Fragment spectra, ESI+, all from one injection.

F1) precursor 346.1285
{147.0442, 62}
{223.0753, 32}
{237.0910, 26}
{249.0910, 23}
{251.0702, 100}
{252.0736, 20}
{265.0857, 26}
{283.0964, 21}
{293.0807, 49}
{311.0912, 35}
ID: Main product ions: 311.0912 C18H15O5+, 293.0807 C18H13O4+, 251.0702 C16H11O3+, 147.0442 C9H7O2+. Ion C18H20NO6+, likely [M+NH4]+ of C18H16O6; structure open. Estimated probability 0.99. tR 3.1 min.

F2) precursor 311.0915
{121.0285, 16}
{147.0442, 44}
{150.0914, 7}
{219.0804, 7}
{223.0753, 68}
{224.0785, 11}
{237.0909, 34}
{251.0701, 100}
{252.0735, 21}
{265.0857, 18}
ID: Peaks explained: 265.0857 C17H13O3+, 251.0701 C16H11O3+, 237.0909 C16H13O2+, 223.0753 C15H11O2+, 147.0442 C9H7O2+, 121.0285 C7H5O2+. The ion is C18H15O5+. Estimated probability 0.99. tR 3.1 min.

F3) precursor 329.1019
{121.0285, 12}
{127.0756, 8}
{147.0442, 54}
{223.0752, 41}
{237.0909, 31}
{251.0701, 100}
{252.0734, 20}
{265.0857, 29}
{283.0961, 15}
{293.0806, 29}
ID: Assigned ions: 251.0701 C16H11O3+, 223.0752 C15H11O2+, 147.0442 C9H7O2+. The ion is C18H17O6+. Estimated probability 1.00. tR 3.1 min.

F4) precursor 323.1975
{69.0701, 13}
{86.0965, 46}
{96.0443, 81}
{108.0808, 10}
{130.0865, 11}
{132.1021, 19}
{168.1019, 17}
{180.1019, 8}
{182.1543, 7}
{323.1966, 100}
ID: Fragments: 168.1019 C9H14NO2+, 132.1021 C6H14NO2+, 130.0865 C6H12NO2+, 96.0443 C5H6NO+, 86.0965 C5H12N+, 69.0701 C5H9+. The ion is C17H27N2O4+. Likely class: Carboxylic acids and derivatives. Estimated probability 0.98. tR 3.2 min.

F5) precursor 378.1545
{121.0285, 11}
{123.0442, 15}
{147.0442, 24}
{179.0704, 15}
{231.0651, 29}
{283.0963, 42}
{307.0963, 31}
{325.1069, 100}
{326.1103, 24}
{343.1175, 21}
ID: Fragments: 343.1175 C19H19O6+, 325.1069 C19H17O5+, 307.0963 C19H15O4+, 283.0963 C17H15O4+, 231.0651 C13H11O4+, 147.0442 C9H7O2+. Ion C19H24NO7+, likely [M+NH4]+ of C19H20O7; structure open. Estimated probability 0.95. tR 3.2 min.

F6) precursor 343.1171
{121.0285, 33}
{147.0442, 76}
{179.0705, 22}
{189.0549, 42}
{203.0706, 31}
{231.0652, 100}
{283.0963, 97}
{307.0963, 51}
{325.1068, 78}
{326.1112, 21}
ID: Tentative composition C19H19O6+. Estimated probability 0.81. Co-elutes with F5, which gives this ion as a fragment: possibly formed in the source. tR 3.2 min.

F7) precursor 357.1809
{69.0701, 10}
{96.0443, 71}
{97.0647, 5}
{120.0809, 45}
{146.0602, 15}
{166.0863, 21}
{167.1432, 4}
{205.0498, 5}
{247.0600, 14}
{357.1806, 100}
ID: Fragment formulas: 120.0809 C8H10N+, 96.0443 C5H6NO+. Ion C20H25N2O4+, likely [M+H]+ of C20H24N2O4; structure open. Likely class: Carboxylic acids and derivatives. Estimated probability 0.84. tR 3.3 min.

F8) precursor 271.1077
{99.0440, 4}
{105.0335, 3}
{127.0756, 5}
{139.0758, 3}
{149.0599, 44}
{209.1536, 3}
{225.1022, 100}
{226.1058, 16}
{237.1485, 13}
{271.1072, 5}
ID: Fragment formulas: 225.1022 C14H13N2O+, 149.0599 C9H9O2+, 127.0756 C7H11O2+, 99.0440 C5H7O2+. Ion C15H15N2O3+, likely [M+H]+ of C15H14N2O3; structure open. Estimated probability 0.92. tR 3.3 min.

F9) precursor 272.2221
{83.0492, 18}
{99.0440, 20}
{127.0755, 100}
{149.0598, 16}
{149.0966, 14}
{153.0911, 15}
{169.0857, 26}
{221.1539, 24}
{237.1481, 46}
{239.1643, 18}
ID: Assigned ions: 127.0755 C7H11O2+, 99.0440 C5H7O2+, 83.0492 C5H7O+. The ion is C15H30NO3+. Estimated probability 0.90. tR 3.4 min.

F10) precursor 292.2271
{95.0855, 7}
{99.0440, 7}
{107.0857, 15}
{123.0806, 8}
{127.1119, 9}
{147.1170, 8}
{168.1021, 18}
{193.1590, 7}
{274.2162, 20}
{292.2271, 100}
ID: Main product ions: 274.2162 C18H28NO+, 168.1021 C9H14NO2+. Ion C18H30NO2+, likely [M+H]+ of C18H29NO2; structure open. Estimated probability 0.82. tR 3.5 min.

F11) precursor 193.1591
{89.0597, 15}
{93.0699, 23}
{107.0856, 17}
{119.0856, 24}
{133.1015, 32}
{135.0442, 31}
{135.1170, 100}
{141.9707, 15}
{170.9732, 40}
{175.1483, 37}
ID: Peaks explained: 175.1483 C13H19+, 135.1170 C10H15+, 133.1015 C10H13+, 119.0856 C9H11+. The ion is C13H21O+. Estimated probability 0.99. tR 3.7 min.
Chance of each structure for C13H20O [M+H]+: Ionone, CC(=O)C=CC1C(C)=CCCC1(C)C: 0.24; beta-ionone, CC(=O)C=CC1=C(C)CCCC1(C)C: 0.14; pseudoionone, CC(=O)C=CC=C(C)CCC=C(C)C: 0.08; gamma-ionone, C=C1CCCC(C)(C)C1C=CC(C)=O: 0.06; something else: 0.48

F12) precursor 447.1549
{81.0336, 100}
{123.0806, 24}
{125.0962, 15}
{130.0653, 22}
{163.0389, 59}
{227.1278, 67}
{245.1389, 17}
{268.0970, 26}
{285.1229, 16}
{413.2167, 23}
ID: Fragments: 285.1229 C16H17N2O3+, 268.0970 C16H14NO3+, 163.0389 C9H7O3+, 130.0653 C9H8N+, 123.0806 C8H11O+, 81.0336 C5H5O+. Ion C25H23N2O6+, likely [M+H]+ of C25H22N2O6; structure open. Likely class: Carboxylic acids and derivatives. Estimated probability 0.97. tR 3.9 min.
Chance of each structure for C25H22N2O6 [M+H]+: O=C(O)C(Cc1c[nH]c2ccccc12)N(Cc1ccco1)C(=O)C=Cc1ccc(O)c(O)c1 (in silico): 0.16; something else: 0.84

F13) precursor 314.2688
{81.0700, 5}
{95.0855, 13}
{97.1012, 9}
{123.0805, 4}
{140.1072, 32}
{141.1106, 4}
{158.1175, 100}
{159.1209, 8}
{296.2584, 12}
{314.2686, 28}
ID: Fragments: 296.2584 C18H34NO2+, 158.1175 C8H16NO2+, 140.1072 C8H14NO+, 123.0805 C8H11O+. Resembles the [M+H]+ spectrum of a known compound (CC(C)CC1NC(=O)CCCCCCCC(C)OC(=O)CC1O, m/z 328.2482); the precursor differs by +H2 -O. Formula C18H35NO3, [M+H]+. The scaffold is a hypothesis. tR 4.0 min.

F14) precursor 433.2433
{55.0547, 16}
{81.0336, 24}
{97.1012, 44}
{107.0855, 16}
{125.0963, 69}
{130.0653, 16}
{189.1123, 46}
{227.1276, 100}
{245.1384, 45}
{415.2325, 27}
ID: Main product ions: 227.1276 C12H19O4+, 189.1123 C9H17O4+, 125.0963 C8H13O+. Tentative composition C21H37O9+. tR 4.0 min.

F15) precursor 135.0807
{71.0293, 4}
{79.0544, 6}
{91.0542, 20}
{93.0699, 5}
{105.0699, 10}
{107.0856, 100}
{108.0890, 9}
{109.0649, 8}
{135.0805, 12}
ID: Main product ions: 107.0856 C8H11+, 105.0699 C8H9+, 91.0542 C7H7+. Ion C9H11O+, likely [M+H]+ of C9H10O; structure open. Likely class: Benzene and substituted derivatives. Estimated probability 0.88. tR 4.2 min.
Chance of each structure for C9H10O [M+H]+: 3,4-Dimethylbenzaldehyde, Cc1ccc(C=O)cc1C: 0.15; 2,4-Dimethylbenzaldehyde, Cc1ccc(C=O)c(C)c1: 0.07; 3,5-Dimethylbenzaldehyde, Cc1cc(C)cc(C=O)c1: 0.04; something else: 0.74

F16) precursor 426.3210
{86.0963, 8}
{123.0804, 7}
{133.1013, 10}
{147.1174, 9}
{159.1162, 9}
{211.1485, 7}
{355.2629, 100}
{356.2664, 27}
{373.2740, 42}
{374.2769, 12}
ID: Fragments: 373.2740 C24H37O3+, 355.2629 C24H35O2+, 133.1013 C10H13+. The ion is C24H44NO5+. Likely class: Steroids and steroid derivatives. Estimated probability 1.00. tR 4.3 min.

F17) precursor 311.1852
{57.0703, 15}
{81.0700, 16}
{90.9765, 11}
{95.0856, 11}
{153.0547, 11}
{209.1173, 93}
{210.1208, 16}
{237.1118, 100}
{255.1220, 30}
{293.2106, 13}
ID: Main product ions: 255.1220 C13H19O5+, 237.1118 C13H17O4+, 209.1173 C12H17O3+. Tentative composition C17H27O5+. Estimated probability 0.83. tR 4.5 min.

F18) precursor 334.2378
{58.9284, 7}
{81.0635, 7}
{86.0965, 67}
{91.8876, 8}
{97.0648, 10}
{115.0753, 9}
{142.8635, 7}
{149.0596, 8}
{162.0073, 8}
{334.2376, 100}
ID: Peaks explained: 149.0596 C9H9O2+, 115.0753 C6H11O2+, 97.0648 C6H9O+, 86.0965 C5H12N+. The ion is C20H32NO3+. Estimated probability 0.98. tR 4.8 min.

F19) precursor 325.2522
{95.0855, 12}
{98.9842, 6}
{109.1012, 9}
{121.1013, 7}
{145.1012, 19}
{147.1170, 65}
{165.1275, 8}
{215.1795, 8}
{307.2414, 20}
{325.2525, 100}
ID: Main product ions: 307.2414 C23H31+, 147.1170 C11H15+. The ion is C23H33O+. Estimated probability 0.99. tR 4.8 min.

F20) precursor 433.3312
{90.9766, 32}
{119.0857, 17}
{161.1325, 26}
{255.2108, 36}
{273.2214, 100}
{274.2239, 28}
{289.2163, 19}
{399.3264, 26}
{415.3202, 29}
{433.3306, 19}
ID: Peaks explained: 273.2214 C19H29O+, 255.2108 C19H27+. Ion C27H45O4+, likely [M+H]+ of C27H44O4; structure open. Estimated probability 0.93. tR 5.8 min.
Chance of each structure for C27H44O4 [M+H]+: Barbourgenin, CC1C2C(CC3C4CCC5CC(O)CCC5(C)C4CCC32C)OC12CCC(CO)CO2: 0.05; CC1COC(C2(O)OC3CC4C5CCC6CC(O)CCC6(C)C5CCC4(C)C3C2C)C1: 0.05; something else: 0.90

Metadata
Organism or sample type: Homo sapiens
Instrument: Q Exactive
Material: stool
Clinical group: schizophrenia
Method: positive mode, Q Exactive
Dataset: Schizophrenia and aging study
Keywords: Metabolomics, Stool, LC/MS
